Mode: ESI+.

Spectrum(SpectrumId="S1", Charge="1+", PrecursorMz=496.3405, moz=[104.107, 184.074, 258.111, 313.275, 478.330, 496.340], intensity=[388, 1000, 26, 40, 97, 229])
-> Level 3: LPC 16:0 | C24H50NO7P | [M+H]+. The spectrum gives chain length, not branching or attachment site. It comes off at 1267 s.
Assigned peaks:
496.340 = precursor
478.330 = C24H49NO6P+ (H2O lost)
313.275 = C19H37O3+
184.074 = C5H15NO4P+
104.107 = C5H14NO+

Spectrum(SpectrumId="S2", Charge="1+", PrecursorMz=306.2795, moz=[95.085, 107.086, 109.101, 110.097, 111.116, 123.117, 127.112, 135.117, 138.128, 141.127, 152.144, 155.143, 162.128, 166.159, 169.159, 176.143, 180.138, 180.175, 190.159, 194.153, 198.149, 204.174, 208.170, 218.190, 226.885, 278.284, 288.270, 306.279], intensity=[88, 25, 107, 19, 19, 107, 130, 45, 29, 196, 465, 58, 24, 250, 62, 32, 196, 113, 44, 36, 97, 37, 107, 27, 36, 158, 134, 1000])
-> The ion is C20H36NO+. It comes off at 1268 s.
Assigned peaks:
306.279 = precursor
288.270 = C20H34N+ (H2O lost)
278.284 = C19H36N+ (CO lost)
218.190 = C15H24N+ (C5H12O lost)
208.170 = C13H22NO+ (C7H14 lost)
204.174 = C14H22N+
194.153 = C12H20NO+
190.159 = C13H20N+
180.175 = C12H22N+
180.138 = C11H18NO+
176.143 = C12H18N+
169.159 = C11H21O+
166.159 = C11H20N+
162.128 = C11H16N+
155.143 = C10H19O+
152.144 = C10H18N+
141.127 = C9H17O+
138.128 = C9H16N+
135.117 = C10H15+
127.112 = C8H15O+
123.117 = C9H15+
111.116 = C8H15+
110.097 = C7H12N+
109.101 = C8H13+
107.086 = C8H11+
95.085 = C7H11+

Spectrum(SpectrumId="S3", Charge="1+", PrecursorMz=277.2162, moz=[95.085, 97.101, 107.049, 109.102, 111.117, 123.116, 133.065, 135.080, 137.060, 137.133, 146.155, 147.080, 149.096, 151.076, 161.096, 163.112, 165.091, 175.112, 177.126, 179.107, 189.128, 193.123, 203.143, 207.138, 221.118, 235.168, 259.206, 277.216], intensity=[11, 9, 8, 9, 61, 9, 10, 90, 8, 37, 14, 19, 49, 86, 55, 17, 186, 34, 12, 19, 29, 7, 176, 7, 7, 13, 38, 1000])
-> The ion is C18H29O2+. It comes off at 1269 s.
Assigned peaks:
277.216 = precursor
259.206 = C18H27O+ (H2O lost)
203.143 = C14H19O+ (C4H10O lost)
189.128 = C13H17O+ (C5H12O lost)
179.107 = C11H15O2+ (C7H14 lost)
175.112 = C12H15O+
165.091 = C10H13O2+
163.112 = C11H15O+
161.096 = C11H13O+
151.076 = C9H11O2+
149.096 = C10H13O+
147.080 = C10H11O+
137.133 = C10H17+
137.060 = C8H9O2+
135.080 = C9H11O+
133.065 = C9H9O+
111.117 = C8H15+
109.102 = C8H13+
107.049 = C7H7O+
97.101 = C7H13+
95.085 = C7H11+

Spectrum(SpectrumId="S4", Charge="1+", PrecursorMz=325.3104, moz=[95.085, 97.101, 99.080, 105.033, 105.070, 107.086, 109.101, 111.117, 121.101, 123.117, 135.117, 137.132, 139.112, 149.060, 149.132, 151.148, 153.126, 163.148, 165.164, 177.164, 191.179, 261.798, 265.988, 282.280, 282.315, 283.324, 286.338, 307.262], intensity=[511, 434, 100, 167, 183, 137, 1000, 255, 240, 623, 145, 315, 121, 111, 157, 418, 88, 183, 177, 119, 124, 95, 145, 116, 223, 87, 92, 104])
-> C21H41O2+; most likely C21H40O2 as [M+H]+. No structure assigned. It comes off at 1307 s.
Assigned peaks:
177.164 = C13H21+
165.164 = C12H21+
163.148 = C12H19+
151.148 = C11H19+
149.132 = C11H17+
139.112 = C9H15O+
137.132 = C10H17+
135.117 = C10H15+
123.117 = C9H15+
121.101 = C9H13+
111.117 = C8H15+
109.101 = C8H13+
107.086 = C8H11+
105.070 = C8H9+
99.080 = C6H11O+
97.101 = C7H13+
95.085 = C7H11+

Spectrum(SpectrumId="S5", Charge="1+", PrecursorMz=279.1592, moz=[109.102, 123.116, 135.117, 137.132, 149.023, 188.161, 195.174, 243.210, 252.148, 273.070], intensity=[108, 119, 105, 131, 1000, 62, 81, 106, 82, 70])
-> C16H23O4+; most likely C16H22O4 as [M+H]+. No structure assigned. Likely class: Benzene and substituted derivatives. It comes off at 1312 s.
Assigned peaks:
195.174 = C13H23O+ (C3O3 lost)
149.023 = C8H5O3+
137.132 = C10H17+
135.117 = C10H15+
109.102 = C8H13+
Candidates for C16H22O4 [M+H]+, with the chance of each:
Dibutyl phthalate, CCCCOC(=O)c1ccccc1C(=O)OCCCC, p=0.30
Diisobutyl phthalate, CC(C)COC(=O)c1ccccc1C(=O)OCC(C)C, p=0.03
Octyl hydrogen phthalate, CCCCCCCCOC(=O)c1ccccc1C(=O)O, p=0.03
something else, p=0.64

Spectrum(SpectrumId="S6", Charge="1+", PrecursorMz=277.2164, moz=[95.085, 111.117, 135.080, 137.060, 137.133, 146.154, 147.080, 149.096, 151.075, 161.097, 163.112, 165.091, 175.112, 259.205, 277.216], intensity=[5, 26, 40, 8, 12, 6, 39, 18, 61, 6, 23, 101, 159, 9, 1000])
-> The ion is C18H29O2+. It comes off at 1330 s.
Assigned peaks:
277.216 = precursor
259.205 = C18H27O+ (H2O lost)
175.112 = C12H15O+
165.091 = C10H13O2+
163.112 = C11H15O+
151.075 = C9H11O2+
149.096 = C10H13O+
147.080 = C10H11O+
137.133 = C10H17+
137.060 = C8H9O2+
135.080 = C9H11O+
111.117 = C8H15+

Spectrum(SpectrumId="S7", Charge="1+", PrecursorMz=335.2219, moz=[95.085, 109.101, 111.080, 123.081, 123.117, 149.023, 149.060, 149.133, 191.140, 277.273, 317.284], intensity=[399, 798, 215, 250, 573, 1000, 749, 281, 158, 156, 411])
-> C20H31O4+; most likely C20H30O4 as [M+H]+. No structure assigned. It comes off at 1335 s.
Assigned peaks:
149.133 = C11H17+
149.060 = C9H9O2+
149.023 = C8H5O3+
123.117 = C9H15+
123.081 = C8H11O+
111.080 = C7H11O+
109.101 = C8H13+
95.085 = C7H11+

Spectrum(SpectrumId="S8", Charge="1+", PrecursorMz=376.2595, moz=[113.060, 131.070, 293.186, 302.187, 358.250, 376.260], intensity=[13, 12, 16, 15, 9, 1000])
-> C21H34N3O3+; most likely C21H33N3O3 as [M+H]+. No structure assigned. It comes off at 1404 s.
Assigned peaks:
376.260 = precursor
358.250 = C21H32N3O2+ (H2O lost)
302.187 = C17H24N3O2+ (C4H10O lost)
293.186 = C16H25N2O3+ (C5H9N lost)
131.070 = C6H11O3+
113.060 = C6H9O2+

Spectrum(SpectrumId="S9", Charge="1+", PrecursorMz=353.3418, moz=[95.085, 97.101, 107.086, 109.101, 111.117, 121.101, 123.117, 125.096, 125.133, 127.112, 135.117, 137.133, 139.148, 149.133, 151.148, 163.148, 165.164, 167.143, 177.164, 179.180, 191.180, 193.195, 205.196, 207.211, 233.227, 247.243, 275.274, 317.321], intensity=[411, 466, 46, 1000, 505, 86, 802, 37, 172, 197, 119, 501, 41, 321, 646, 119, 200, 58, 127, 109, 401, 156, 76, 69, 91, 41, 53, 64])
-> C23H45O2+; most likely C23H44O2 as [M+H]+. No structure assigned. It comes off at 1408 s.
Assigned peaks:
317.321 = C23H41+ (2 H2O lost)
275.274 = C20H35+ (C3H10O2 lost)
207.211 = C15H27+
193.195 = C14H25+
191.180 = C14H23+
179.180 = C13H23+
177.164 = C13H21+
167.143 = C11H19O+
165.164 = C12H21+
163.148 = C12H19+
151.148 = C11H19+
149.133 = C11H17+
139.148 = C10H19+
137.133 = C10H17+
135.117 = C10H15+
127.112 = C8H15O+
125.133 = C9H17+
123.117 = C9H15+
121.101 = C9H13+
111.117 = C8H15+
109.101 = C8H13+
107.086 = C8H11+
97.101 = C7H13+
95.085 = C7H11+

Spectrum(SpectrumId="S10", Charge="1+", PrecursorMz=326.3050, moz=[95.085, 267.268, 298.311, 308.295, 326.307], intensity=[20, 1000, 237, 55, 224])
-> C20H40NO2+; most likely C20H39NO2 as [M+H]+. No structure assigned. It comes off at 1424 s.
Assigned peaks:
326.307 = precursor
308.295 = C20H38NO+ (H2O lost)
298.311 = C19H40NO+ (CO lost)
267.268 = C18H35O+ (C2H5NO lost)
Candidates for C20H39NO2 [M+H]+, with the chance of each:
N-(2-oxoethyl)octadecanamide, CCCCCCCCCCCCCCCCCC(=O)NCC=O, p=0.26
something else, p=0.74

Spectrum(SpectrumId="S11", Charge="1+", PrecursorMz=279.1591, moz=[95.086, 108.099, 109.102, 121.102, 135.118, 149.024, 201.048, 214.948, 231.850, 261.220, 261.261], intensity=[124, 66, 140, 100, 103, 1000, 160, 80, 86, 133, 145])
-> C16H23O4+; most likely C16H22O4 as [M+H]+. No structure assigned. It comes off at 1466 s.
Assigned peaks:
149.024 = C8H5O3+
121.102 = C9H13+
109.102 = C8H13+
95.086 = C7H11+
Candidates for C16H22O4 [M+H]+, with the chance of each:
Dibutyl phthalate, CCCCOC(=O)c1ccccc1C(=O)OCCCC, p=0.35
Octyl hydrogen phthalate, CCCCCCCCOC(=O)c1ccccc1C(=O)O, p=0.03
something else, p=0.62

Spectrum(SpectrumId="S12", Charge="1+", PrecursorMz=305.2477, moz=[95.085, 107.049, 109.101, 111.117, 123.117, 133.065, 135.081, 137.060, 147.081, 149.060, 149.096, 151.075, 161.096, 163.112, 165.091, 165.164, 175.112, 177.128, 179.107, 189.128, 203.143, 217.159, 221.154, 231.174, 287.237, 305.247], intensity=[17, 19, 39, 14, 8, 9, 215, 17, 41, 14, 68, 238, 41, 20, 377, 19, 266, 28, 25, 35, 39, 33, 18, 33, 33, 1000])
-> The ion is C20H33O2+. It comes off at 1507 s.
Assigned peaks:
305.247 = precursor
287.237 = C20H31O+ (H2O lost)
231.174 = C16H23O+ (C4H10O lost)
221.154 = C14H21O2+ (C6H12 lost)
217.159 = C15H21O+ (C5H12O lost)
203.143 = C14H19O+
189.128 = C13H17O+
179.107 = C11H15O2+
177.128 = C12H17O+
175.112 = C12H15O+
165.164 = C12H21+
165.091 = C10H13O2+
163.112 = C11H15O+
161.096 = C11H13O+
151.075 = C9H11O2+
149.096 = C10H13O+
147.081 = C10H11O+
137.060 = C8H9O2+
135.081 = C9H11O+
109.101 = C8H13+
107.049 = C7H7O+
95.085 = C7H11+

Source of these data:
Organism or sample type: Homo sapiens
Instrument: LTQ Orbitrap Velos
Preparation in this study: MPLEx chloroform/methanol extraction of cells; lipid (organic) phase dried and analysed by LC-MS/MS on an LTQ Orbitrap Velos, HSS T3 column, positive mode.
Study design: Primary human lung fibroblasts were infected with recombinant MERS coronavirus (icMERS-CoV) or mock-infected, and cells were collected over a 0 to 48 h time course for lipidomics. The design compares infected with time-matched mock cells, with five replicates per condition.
Treatment: icMERS-CoV infection
Method: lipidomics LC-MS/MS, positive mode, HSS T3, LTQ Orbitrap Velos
Material: primary lung fibroblasts
Time: 0 h
Project: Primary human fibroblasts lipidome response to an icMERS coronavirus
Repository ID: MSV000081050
